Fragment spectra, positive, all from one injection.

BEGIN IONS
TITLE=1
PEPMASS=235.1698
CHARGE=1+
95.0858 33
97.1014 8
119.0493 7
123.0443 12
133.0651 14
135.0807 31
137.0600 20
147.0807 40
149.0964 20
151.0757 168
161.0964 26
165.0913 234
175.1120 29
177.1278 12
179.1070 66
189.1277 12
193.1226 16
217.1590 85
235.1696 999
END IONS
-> Ion C15H23O2+, likely [M+H]+ of C15H22O2; structure open. Likely class: Organooxygen compounds. (p = 0.98). RT = 893 s.
Assigned peaks: 95.0858 = C7H11+ (C8H12O2 lost); 123.0443 = C7H7O2+ (C8H16 lost); 133.0651 = C9H9O+ (C6H14O lost); 135.0807 = C9H11O+ (C6H12O lost); 137.0600 = C8H9O2+ (C7H14 lost); 147.0807 = C10H11O+ (C5H12O lost); 149.0964 = C10H13O+ (C5H10O lost); 151.0757 = C9H11O2+ (C6H12 lost); 161.0964 = C11H13O+ (C4H10O lost); 165.0913 = C10H13O2+ (C5H10 lost); 175.1120 = C12H15O+ (C3H8O lost); 177.1278 = C12H17O+ (C3H6O lost); 179.1070 = C11H15O2+ (C4H8 lost); 189.1277 = C13H17O+ (C2H6O lost); 193.1226 = C12H17O2+ (C3H6 lost); 217.1590 = C15H21O+ (H2O lost); 235.1696 = C15H23O2+ (precursor)

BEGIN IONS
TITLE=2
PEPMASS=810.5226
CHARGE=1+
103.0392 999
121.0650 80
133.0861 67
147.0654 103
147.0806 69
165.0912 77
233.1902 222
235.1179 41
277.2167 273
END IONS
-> Ion C40H76NO15+, likely [M+NH4]+ of C40H72O15; structure open. Likely class: Benzene and substituted derivatives. (p = 0.98). RT = 864 s.
Possible structures for C40H72O15 [M+NH4]+ (probability): 0.25 CCCCCCCCc1ccc(OCCOCCOCCOCCOCCOCCOCCOCCOCCOCCOCCOCCOCC(=O)O)cc1; 0.13 CC(C)(C)CC(C)(C)c1ccc(OCCOCCOCCOCCOCCOCCOCCOCCOCCOCCOCCOCCOCC(=O)O)cc1 (in silico); 0.62 other
Assigned peaks: 103.0392 = C4H7O3+; 121.0650 = C8H9O+; 133.0861 = C6H13O3+; 147.0654 = C6H11O4+; 147.0806 = C10H11O+; 165.0912 = C10H13O2+; 233.1902 = C16H25O+; 235.1179 = C10H19O6+; 277.2167 = C18H29O2+

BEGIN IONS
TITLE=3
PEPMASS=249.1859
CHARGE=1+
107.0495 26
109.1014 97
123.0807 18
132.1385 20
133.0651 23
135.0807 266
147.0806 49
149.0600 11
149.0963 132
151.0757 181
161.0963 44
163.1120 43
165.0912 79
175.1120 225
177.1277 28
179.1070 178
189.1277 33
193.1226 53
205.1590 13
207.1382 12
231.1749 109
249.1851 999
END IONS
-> Ion C16H25O2+, likely [M+H]+ of C16H24O2; structure open. (p = 0.97). RT = 882 s.
Assigned peaks: 107.0495 = C7H7O+ (C9H18O lost); 109.1014 = C8H13+ (C8H12O2 lost); 123.0807 = C8H11O+ (C8H14O lost); 133.0651 = C9H9O+ (C7H16O lost); 135.0807 = C9H11O+ (C7H14O lost); 147.0806 = C10H11O+ (C6H14O lost); 149.0600 = C9H9O2+ (C7H16 lost); 149.0963 = C10H13O+ (C6H12O lost); 151.0757 = C9H11O2+ (C7H14 lost); 161.0963 = C11H13O+ (C5H12O lost); 163.1120 = C11H15O+ (C5H10O lost); 165.0912 = C10H13O2+ (C6H12 lost); 175.1120 = C12H15O+ (C4H10O lost); 177.1277 = C12H17O+ (C4H8O lost); 179.1070 = C11H15O2+ (C5H10 lost); 189.1277 = C13H17O+ (C3H8O lost); 193.1226 = C12H17O2+ (C4H8 lost); 205.1590 = C14H21O+ (C2H4O lost); 207.1382 = C13H19O2+ (C3H6 lost); 231.1749 = C16H23O+ (H2O lost); 249.1851 = C16H25O2+ (precursor)

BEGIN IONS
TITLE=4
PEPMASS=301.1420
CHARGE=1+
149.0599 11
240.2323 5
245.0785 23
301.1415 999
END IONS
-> The ion is C16H22NaO4+. (p = 0.91). RT = 834 s.
Assigned peaks: 149.0599 = C9H9O2+ (C7H13NaO2 lost); 245.0785 = C12H14NaO4+ (C4H8 lost); 301.1415 = C16H22NaO4+ (precursor)

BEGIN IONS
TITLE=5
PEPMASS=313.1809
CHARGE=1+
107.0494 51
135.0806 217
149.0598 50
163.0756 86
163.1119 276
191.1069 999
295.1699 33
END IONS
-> The ion is C20H25O3+. (p = 1.00). RT = 853 s.
Assigned peaks: 107.0494 = C7H7O+; 135.0806 = C9H11O+ (C11H14O2 lost); 149.0598 = C9H9O2+ (C11H16O lost); 163.0756 = C10H11O2+ (C10H14O lost); 163.1119 = C11H15O+ (C9H10O2 lost); 191.1069 = C12H15O2+ (C8H10O lost)

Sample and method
Source: Homo sapiens
Mass spectrometer: LTQ Orbitrap Velos
Study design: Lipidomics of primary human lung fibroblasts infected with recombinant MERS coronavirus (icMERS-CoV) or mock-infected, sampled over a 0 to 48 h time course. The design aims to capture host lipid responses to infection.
Material: primary lung fibroblasts
Treatment: mock infection (control)
Method: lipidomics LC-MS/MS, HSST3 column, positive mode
Time: 24 h
Data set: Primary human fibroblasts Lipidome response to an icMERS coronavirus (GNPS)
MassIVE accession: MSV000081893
